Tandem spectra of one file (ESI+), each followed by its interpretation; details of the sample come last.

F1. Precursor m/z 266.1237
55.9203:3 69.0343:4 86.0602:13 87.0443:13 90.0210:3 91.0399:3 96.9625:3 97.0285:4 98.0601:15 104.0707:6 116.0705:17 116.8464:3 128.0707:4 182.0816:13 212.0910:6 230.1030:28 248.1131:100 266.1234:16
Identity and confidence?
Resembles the [M+H]+ spectrum of a known compound (CC(NC(C=O)C(O)C(O)C(O)CO)C(O)O, m/z 254.1234); the precursor differs by +C. So [M+H]+ of C10H19NO7. The link is tentative. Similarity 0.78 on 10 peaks. RT 0.3 min.
Annotated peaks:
  86.0602 C4H8NO+
  97.0285 C5H5O2+
  98.0601 C5H8NO+
  104.0707 C4H10NO2+
  116.0705 C5H10NO2+
  128.0707 C6H10NO2+
  182.0816 C9H12NO3+ (CH8O4 lost)
  212.0910 C10H14NO4+ (3 H2O lost)
  230.1030 C10H16NO5+ (2 H2O lost)
  248.1131 C10H18NO6+ (H2O lost)
  266.1234 C10H20NO7+ (precursor)

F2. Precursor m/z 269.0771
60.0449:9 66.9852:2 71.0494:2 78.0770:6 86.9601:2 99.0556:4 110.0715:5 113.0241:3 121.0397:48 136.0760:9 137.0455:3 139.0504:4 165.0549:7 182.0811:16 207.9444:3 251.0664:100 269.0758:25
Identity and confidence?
Ion C11H13N2O6+, likely [M+H]+ of C11H12N2O6; structure open. Estimated probability 0.85. RT 0.4 min.
Chance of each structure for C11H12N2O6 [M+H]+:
  2-[(2-oxo-1H-pyridine-3-carbonyl)amino]pentanedioic acid, O=C(O)CCC(NC(=O)c1ccc[nH]c1=O)C(=O)O: 0.11
  not listed: 0.89
Annotated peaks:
  60.0449 C2H6NO+
  121.0397 C6H5N2O+
  136.0760 C8H10NO+
  165.0549 C9H9O3+
  182.0811 C9H12NO3+ (C2HNO3 lost)
  251.0664 C11H11N2O5+ (H2O lost)
  269.0758 C11H13N2O6+ (precursor)

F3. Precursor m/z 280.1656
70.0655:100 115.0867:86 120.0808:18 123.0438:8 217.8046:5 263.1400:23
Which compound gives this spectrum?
Ion C14H22N3O3+, likely [M+H]+ of C14H21N3O3; structure open. Estimated probability 1.00. RT 0.4 min.
Chance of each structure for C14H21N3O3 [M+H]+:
  2-[[(2R)-2,5-diaminopentanoyl]amino]-3-phenylpropanoic acid, NCCCC(N)C(=O)NC(Cc1ccccc1)C(=O)O (in silico): 0.16
  not listed: 0.84
Annotated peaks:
  70.0655 C4H8N+
  115.0867 C5H11N2O+
  120.0808 C8H10N+
  123.0438 C7H7O2+
  263.1400 C14H19N2O3+ (NH3 lost)

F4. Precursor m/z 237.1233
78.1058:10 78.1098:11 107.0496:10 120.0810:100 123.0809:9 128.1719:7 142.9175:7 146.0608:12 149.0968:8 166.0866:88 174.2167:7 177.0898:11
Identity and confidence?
Ion C12H17N2O3+, likely [M+H]+ of C12H16N2O3; structure open. Estimated probability 0.95. RT 1.0 min.
Chance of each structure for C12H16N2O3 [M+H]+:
  Ala-phe, CC(N)C(=O)NC(Cc1ccccc1)C(=O)O: 0.29
  not listed: 0.71
Annotated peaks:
  107.0496 C7H7O+
  120.0810 C8H10N+
  146.0608 C9H8NO+ (C3H9NO2 lost)
  149.0968 C10H13O+ (C2H4N2O2 lost)
  166.0866 C9H12NO2+ (C3H5NO lost)

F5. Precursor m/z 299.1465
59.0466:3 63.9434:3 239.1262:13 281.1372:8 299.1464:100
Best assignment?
Ion formula C13H24NaO6+; adduct and structure open. Estimated probability 0.99. RT 1.0 min.
Annotated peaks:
  239.1262 C11H20NaO4+ (C2H4O2 lost)
  281.1372 C13H22NaO5+ (H2O lost)
  299.1464 C13H24NaO6+ (precursor)

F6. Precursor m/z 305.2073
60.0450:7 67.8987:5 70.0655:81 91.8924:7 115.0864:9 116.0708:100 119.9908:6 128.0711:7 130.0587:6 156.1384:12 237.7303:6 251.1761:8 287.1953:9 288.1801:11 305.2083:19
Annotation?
Ion C14H29N2O5+, likely [M+H]+ of C14H28N2O5; structure open. Estimated probability 0.94. RT 1.0 min.
Chance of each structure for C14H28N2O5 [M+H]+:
  CC(O)CCCCC(O)CC(=O)NC(CCCN)C(=O)O (in silico): 0.08
  NCCCC(NC(=O)CC(O)CCCCCCO)C(=O)O (in silico): 0.08
  CCCCCC(O)C(O)CC(=O)NC(CCCN)C(=O)O (in silico): 0.03
  not listed: 0.81
Annotated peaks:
  60.0450 C2H6NO+
  70.0655 C4H8N+
  115.0864 C5H11N2O+
  116.0708 C5H10NO2+
  128.0711 C6H10NO2+
  156.1384 C9H18NO+
  251.1761 C14H23N2O2+ (3 H2O lost)
  288.1801 C14H26NO5+ (NH3 lost)
  305.2083 C14H29N2O5+ (precursor)

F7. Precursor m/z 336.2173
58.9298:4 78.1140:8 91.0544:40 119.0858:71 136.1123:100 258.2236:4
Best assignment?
Ion formula C19H30NO4+; adduct and structure open. Estimated probability 1.00. RT 1.2 min.
Chance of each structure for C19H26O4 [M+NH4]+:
  Cc1ccc(C(C)OC(=O)C2(C)CCC(C(=O)O)C2(C)C)cc1: 0.16
  not listed: 0.84
Annotated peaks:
  91.0544 C7H7+
  119.0858 C9H11+
  136.1123 C9H14N+

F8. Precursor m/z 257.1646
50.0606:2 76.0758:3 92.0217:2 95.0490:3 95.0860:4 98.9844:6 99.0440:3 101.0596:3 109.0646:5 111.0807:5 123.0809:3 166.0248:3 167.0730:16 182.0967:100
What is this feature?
Ion C16H21N2O+, likely [M+H]+ of C16H20N2O; structure open. Estimated probability 0.93. RT 1.2 min.
Chance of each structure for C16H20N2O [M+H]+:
  N-methyl-2-(1-phenyl-1-pyridin-2-ylethoxy)ethanamine, CNCCOC(C)(c1ccccc1)c1ccccn1: 0.51
  CC(OCCCN)(c1ccccc1)c1ccccn1 (in silico): 0.03
  not listed: 0.46
Annotated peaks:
  109.0646 C7H9O+
  111.0807 C7H11O+
  167.0730 C12H9N+•
  182.0967 C13H12N+ (C3H9NO lost)

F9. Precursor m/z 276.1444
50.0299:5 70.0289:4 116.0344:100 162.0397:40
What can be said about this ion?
Ion C12H22NO6+, likely [M+H]+ of C12H21NO6; structure open. Likely class: Carboxylic acids and derivatives. Estimated probability 0.91. RT 1.3 min.
Annotated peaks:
  70.0289 C3H4NO+
  116.0344 C4H6NO3+
  162.0397 C5H8NO5+

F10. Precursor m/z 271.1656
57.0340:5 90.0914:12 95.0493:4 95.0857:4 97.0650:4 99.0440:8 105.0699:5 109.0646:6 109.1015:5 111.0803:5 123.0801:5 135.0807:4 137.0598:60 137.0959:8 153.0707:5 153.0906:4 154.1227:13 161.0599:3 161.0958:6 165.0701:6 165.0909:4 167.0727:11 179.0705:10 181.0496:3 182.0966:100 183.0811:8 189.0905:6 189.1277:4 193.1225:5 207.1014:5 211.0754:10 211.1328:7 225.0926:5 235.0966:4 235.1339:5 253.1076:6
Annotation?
Ion formula C13H23N2O4+; adduct and structure open. Another ion of the same compound would help confirm this. Estimated probability 0.96. RT 2.4 min.
Annotated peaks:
  57.0340 C3H5O+
  90.0914 C4H12NO+
  95.0493 C6H7O+
  99.0440 C5H7O2+
  105.0699 C8H9+
  109.0646 C7H9O+
  109.1015 C8H13+
  111.0803 C7H11O+
  137.0598 C8H9O2+
  137.0959 C9H13O+
  153.0707 C12H9+
  153.0906 C9H13O2+
  154.1227 C9H16NO+
  161.0958 C11H13O+
  165.0909 C10H13O2+
  167.0727 C12H9N+•
  179.0705 C10H11O3+ (C3H12N2O lost)
  182.0966 C13H12N+ (H11NO4 lost)
  189.0905 C12H13O2+ (CH10N2O2 lost)
  193.1225 C12H17O2+ (CH6N2O2 lost)
  207.1014 C12H15O3+ (CH8N2O lost)
  211.1328 C12H19O3+ (CH4N2O lost)

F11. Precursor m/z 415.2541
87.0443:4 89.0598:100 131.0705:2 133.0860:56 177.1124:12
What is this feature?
[M+H]+ of C18H38O10. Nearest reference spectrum Nonaethylene glycol, OCCOCCOCCOCCOCCOCCOCCOCCOCCO; the fit is partial, so an isomer is as likely. RT 2.4 min.
Annotated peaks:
  87.0443 C4H7O2+
  89.0598 C4H9O2+
  131.0705 C6H11O3+
  133.0860 C6H13O3+
  177.1124 C8H17O4+

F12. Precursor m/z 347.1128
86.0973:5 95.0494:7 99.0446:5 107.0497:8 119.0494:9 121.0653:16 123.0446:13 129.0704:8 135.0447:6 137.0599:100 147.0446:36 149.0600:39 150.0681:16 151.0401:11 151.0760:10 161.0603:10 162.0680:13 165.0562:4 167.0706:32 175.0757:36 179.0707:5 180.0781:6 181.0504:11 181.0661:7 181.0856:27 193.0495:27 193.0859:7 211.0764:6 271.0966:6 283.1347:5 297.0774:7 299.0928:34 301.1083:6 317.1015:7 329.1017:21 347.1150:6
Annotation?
Ion formula C18H19O7+; adduct and structure open. Estimated probability 1.00. RT 2.5 min.
Chance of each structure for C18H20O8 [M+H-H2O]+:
  guaiacylglycerol-beta-vanillic acid ether, COc1cc(C(O)C(CO)Oc2ccc(C(=O)O)cc2OC)ccc1O: 0.10
  not listed: 0.90
Annotated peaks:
  95.0494 C6H7O+
  99.0446 C5H7O2+
  107.0497 C7H7O+
  119.0494 C8H7O+
  121.0653 C8H9O+
  123.0446 C7H7O2+
  129.0704 C10H9+
  135.0447 C8H7O2+
  137.0599 C8H9O2+
  147.0446 C9H7O2+
  149.0600 C9H9O2+
  150.0681 C9H10O2+•
  151.0401 C8H7O3+
  151.0760 C9H11O2+
  161.0603 C10H9O2+
  162.0680 C10H10O2+•
  167.0706 C9H11O3+
  175.0757 C11H11O2+
  179.0707 C10H11O3+
  181.0504 C9H9O4+
  181.0856 C10H13O3+
  193.0495 C10H9O4+
  193.0859 C11H13O3+
  211.0764 C14H11O2+
  271.0966 C16H15O4+ (C2H4O3 lost)
  301.1083 C17H17O5+ (CH2O2 lost)
  317.1015 C17H17O6+ (CH2O lost)
  329.1017 C18H17O6+ (H2O lost)
  347.1150 C18H19O7+ (precursor)

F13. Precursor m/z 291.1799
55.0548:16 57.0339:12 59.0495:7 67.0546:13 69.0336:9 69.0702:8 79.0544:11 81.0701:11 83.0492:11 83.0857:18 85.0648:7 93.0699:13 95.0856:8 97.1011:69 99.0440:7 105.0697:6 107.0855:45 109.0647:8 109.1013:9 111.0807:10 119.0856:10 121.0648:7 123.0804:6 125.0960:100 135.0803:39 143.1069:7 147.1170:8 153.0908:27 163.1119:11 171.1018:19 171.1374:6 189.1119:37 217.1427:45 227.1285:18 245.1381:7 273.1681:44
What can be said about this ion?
Ion C14H27O6+, likely [M+H]+ of C14H26O6; structure open. Estimated probability 0.99. RT 3.7 min.
Chance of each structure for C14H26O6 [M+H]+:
  9-O-(2,3-dihydroxypropyl) 1-O-ethyl nonanedioate, CCOC(=O)CCCCCCCC(=O)OCC(O)CO (in silico): 0.18
  not listed: 0.82
Annotated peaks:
  55.0548 C4H7+
  57.0339 C3H5O+
  59.0495 C3H7O+
  67.0546 C5H7+
  69.0336 C4H5O+
  69.0702 C5H9+
  79.0544 C6H7+
  81.0701 C6H9+
  83.0492 C5H7O+
  83.0857 C6H11+
  85.0648 C5H9O+
  93.0699 C7H9+
  95.0856 C7H11+
  97.1011 C7H13+
  99.0440 C5H7O2+
  105.0697 C8H9+
  107.0855 C8H11+
  109.0647 C7H9O+
  109.1013 C8H13+
  111.0807 C7H11O+
  119.0856 C9H11+
  121.0648 C8H9O+
  125.0960 C8H13O+
  135.0803 C9H11O+
  143.1069 C8H15O2+
  147.1170 C11H15+
  153.0908 C9H13O2+
  163.1119 C11H15O+
  171.1018 C9H15O3+
  171.1374 C10H19O2+
  189.1119 C9H17O4+
  217.1427 C11H21O4+ (C3H6O2 lost)
  227.1285 C12H19O4+ (C2H8O2 lost)
  245.1381 C12H21O5+ (C2H6O lost)

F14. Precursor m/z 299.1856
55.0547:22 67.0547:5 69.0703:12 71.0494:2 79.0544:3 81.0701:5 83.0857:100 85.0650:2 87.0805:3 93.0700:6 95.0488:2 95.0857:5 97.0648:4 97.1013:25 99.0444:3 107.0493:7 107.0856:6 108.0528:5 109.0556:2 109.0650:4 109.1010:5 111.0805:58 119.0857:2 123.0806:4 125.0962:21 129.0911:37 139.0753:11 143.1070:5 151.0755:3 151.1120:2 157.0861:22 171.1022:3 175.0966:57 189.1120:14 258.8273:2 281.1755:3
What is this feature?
Best ion formula, uncertain: C16H27O5+. Estimated probability 0.81. RT 4.1 min.
Annotated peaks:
  55.0547 C4H7+
  67.0547 C5H7+
  69.0703 C5H9+
  81.0701 C6H9+
  83.0857 C6H11+
  93.0700 C7H9+
  95.0857 C7H11+
  97.1013 C7H13+
  107.0493 C7H7O+
  107.0856 C8H11+
  109.0650 C7H9O+
  109.1010 C8H13+
  111.0805 C7H11O+
  125.0962 C8H13O+
  129.0911 C7H13O2+
  139.0753 C8H11O2+
  143.1070 C8H15O2+
  157.0861 C8H13O3+
  175.0966 C8H15O4+
  189.1120 C9H17O4+

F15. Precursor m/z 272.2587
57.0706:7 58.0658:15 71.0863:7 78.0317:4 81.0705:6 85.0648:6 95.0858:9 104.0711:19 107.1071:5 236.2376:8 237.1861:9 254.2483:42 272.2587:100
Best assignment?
Ion formula C16H34NO2+; adduct and structure open. Estimated probability 1.00. RT 4.5 min.
Annotated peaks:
  57.0706 C4H9+
  58.0658 C3H8N+
  71.0863 C5H11+
  81.0705 C6H9+
  85.0648 C5H9O+
  95.0858 C7H11+
  104.0711 C4H10NO2+
  236.2376 C16H30N+ (2 H2O lost)
  254.2483 C16H32NO+ (H2O lost)
  272.2587 C16H34NO2+ (precursor)

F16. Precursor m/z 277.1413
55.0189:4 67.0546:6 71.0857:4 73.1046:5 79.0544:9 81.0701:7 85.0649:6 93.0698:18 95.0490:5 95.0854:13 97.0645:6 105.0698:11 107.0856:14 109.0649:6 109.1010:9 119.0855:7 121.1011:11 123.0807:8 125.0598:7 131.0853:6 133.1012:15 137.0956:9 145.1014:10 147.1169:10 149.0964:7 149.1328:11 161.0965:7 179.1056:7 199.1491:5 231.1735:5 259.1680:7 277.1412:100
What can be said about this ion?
Ion C14H22NaO4+, likely [M+Na]+ of C14H22O4; structure open. Estimated probability 0.90. RT 4.6 min.
Annotated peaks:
  55.0189 C3H3O+
  67.0546 C5H7+
  71.0857 C5H11+
  79.0544 C6H7+
  81.0701 C6H9+
  85.0649 C5H9O+
  93.0698 C7H9+
  95.0490 C6H7O+
  95.0854 C7H11+
  97.0645 C6H9O+
  105.0698 C8H9+
  107.0856 C8H11+
  109.0649 C7H9O+
  109.1010 C8H13+
  119.0855 C9H11+
  121.1011 C9H13+
  125.0598 C7H9O2+
  131.0853 C10H11+
  133.1012 C10H13+
  137.0956 C9H13O+
  145.1014 C11H13+
  147.1169 C11H15+
  149.0964 C10H13O+
  149.1328 C11H17+
  161.0965 C11H13O+
  277.1412 C14H22NaO4+ (precursor)

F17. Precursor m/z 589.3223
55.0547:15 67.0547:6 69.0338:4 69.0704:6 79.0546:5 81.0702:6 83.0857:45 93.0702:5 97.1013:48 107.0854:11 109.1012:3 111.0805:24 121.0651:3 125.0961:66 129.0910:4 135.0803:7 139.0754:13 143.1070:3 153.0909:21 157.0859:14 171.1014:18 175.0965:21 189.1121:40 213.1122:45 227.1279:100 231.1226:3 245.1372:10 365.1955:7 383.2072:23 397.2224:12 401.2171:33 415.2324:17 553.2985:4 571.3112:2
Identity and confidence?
Ion formula C29H49O12+; adduct and structure open. Estimated probability 1.00. RT 4.6 min.
Annotated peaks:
  55.0547 C4H7+
  67.0547 C5H7+
  69.0704 C5H9+
  79.0546 C6H7+
  81.0702 C6H9+
  83.0857 C6H11+
  93.0702 C7H9+
  97.1013 C7H13+
  107.0854 C8H11+
  111.0805 C7H11O+
  125.0961 C8H13O+
  129.0910 C7H13O2+
  135.0803 C9H11O+
  139.0754 C8H11O2+
  153.0909 C9H13O2+
  157.0859 C8H13O3+
  171.1014 C9H15O3+
  175.0965 C8H15O4+
  189.1121 C9H17O4+
  213.1122 C11H17O4+
  227.1279 C12H19O4+
  365.1955 C20H29O6+
  383.2072 C20H31O7+
  397.2224 C21H33O7+
  401.2171 C20H33O8+
  415.2324 C21H35O8+

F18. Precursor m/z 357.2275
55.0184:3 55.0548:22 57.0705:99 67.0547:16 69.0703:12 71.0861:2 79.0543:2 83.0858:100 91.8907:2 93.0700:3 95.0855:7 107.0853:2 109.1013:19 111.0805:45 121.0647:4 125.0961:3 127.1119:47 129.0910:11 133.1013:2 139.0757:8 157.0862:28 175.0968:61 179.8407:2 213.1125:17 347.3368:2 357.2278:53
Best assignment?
Best ion formula, uncertain: C19H33O6+. Estimated probability 0.69. RT 4.8 min.
Annotated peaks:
  55.0548 C4H7+
  57.0705 C4H9+
  67.0547 C5H7+
  69.0703 C5H9+
  83.0858 C6H11+
  95.0855 C7H11+
  109.1013 C8H13+
  111.0805 C7H11O+
  121.0647 C8H9O+
  127.1119 C8H15O+
  129.0910 C7H13O2+
  139.0757 C8H11O2+
  157.0862 C8H13O3+
  175.0968 C8H15O4+
  213.1125 C11H17O4+
  357.2278 C19H33O6+ (precursor)

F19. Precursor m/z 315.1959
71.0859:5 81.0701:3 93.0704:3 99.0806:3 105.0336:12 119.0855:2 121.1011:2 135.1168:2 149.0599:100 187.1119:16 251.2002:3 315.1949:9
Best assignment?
Ion formula C20H27O3+; adduct and structure open. Estimated probability 1.00. RT 5.1 min.
Annotated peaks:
  71.0859 C5H11+
  105.0336 C7H5O+
  149.0599 C9H9O2+
  187.1119 C13H15O+
  315.1949 C20H27O3+ (precursor)

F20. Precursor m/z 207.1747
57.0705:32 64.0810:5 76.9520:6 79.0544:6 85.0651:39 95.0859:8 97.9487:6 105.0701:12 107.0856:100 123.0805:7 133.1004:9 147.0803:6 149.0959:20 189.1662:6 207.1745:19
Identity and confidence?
Ion formula C14H23O+; adduct and structure open. Estimated probability 1.00. RT 5.4 min.
Annotated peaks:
  57.0705 C4H9+
  79.0544 C6H7+
  85.0651 C5H9O+
  95.0859 C7H11+
  105.0701 C8H9+
  107.0856 C8H11+
  133.1004 C10H13+ (C4H10O lost)
  149.0959 C10H13O+ (C4H10 lost)
  207.1745 C14H23O+ (precursor)

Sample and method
Sample origin: Homo sapiens
Instrument: Q Exactive
Study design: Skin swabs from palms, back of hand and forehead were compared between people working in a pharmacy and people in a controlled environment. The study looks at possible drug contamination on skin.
Material: skin swab
Title: Pharm vs Control Skin study
